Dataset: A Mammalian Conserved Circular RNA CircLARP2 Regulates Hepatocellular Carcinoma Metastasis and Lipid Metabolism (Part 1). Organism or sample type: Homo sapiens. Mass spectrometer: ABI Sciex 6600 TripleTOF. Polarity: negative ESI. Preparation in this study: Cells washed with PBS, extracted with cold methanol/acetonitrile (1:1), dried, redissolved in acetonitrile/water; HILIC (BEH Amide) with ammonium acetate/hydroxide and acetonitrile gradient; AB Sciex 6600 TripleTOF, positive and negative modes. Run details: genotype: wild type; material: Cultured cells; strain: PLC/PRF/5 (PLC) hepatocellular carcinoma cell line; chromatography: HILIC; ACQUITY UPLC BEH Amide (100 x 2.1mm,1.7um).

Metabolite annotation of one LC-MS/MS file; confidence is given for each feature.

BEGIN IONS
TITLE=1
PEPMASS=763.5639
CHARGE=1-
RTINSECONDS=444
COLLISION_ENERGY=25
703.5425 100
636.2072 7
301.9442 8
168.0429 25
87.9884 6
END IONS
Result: Ion formula C40H80N2O9P-; adduct and structure open. Estimated probability 0.96.
Peaks:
  168.0429 C4H11NO4P-
  703.5425 C38H76N2O7P- loss of C2H4O2

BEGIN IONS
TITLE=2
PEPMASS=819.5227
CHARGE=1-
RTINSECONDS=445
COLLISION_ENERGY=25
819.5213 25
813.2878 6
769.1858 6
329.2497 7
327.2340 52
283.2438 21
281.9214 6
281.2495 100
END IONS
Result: Ion formula C46H76O10P-; adduct and structure open. Class: Glycerophospholipids. Estimated probability 1.00.
Peaks:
  281.2495 C18H33O2-
  283.2438 C21H31-
  327.2340 C22H31O2-
  329.2497 C22H33O2-
  819.5213 C46H76O10P- precursor

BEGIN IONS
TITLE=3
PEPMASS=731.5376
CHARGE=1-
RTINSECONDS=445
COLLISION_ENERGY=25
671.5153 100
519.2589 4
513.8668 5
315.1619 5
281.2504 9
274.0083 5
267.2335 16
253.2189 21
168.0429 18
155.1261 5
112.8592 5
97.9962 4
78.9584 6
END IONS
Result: Lipid: SM 33:2;O2 (C38H75N2O6P, [M+HCOO]-). Sum composition; the individual chains are not resolved.
Peaks:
  78.9584 O3P-
  168.0429 C4H11NO4P-
  253.2189 C16H29O2-
  267.2335 C17H31O2-
  281.2504 C18H33O2-
  315.1619 C19H23O4-
  671.5153 C37H72N2O6P- loss of C2H4O2

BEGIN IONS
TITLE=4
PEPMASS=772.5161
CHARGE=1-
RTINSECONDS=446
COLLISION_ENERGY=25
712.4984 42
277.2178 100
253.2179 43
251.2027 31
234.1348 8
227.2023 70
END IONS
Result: phosphatidylcholine; PC 32:3; C40H74NO8P; [M+HCOO]-. Sum composition; the individual chains are not resolved.
Peaks:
  227.2023 C14H27O2-
  234.1348 C10H20NO5-
  251.2027 C16H27O2-
  253.2179 C16H29O2-
  277.2178 C18H29O2-

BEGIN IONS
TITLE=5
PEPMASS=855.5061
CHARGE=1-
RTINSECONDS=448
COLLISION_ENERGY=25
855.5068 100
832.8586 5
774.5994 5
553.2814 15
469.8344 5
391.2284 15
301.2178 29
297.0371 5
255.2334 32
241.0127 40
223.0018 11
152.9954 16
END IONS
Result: PI 16:0_20:5, C45H77O13P, [M-H]-; phosphatidylinositol by its class-specific fragments. Chain lengths come from the fragments; sn-positions and double-bond positions are open.
Peaks:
  152.9954 C3H6O5P-
  223.0018 C6H8O7P-
  241.0127 C6H10O8P-
  255.2334 C16H31O2-
  301.2178 C20H29O2-
  391.2284 C26H31O3-
  553.2814 C25H46O11P-
  855.5068 C45H76O13P- precursor
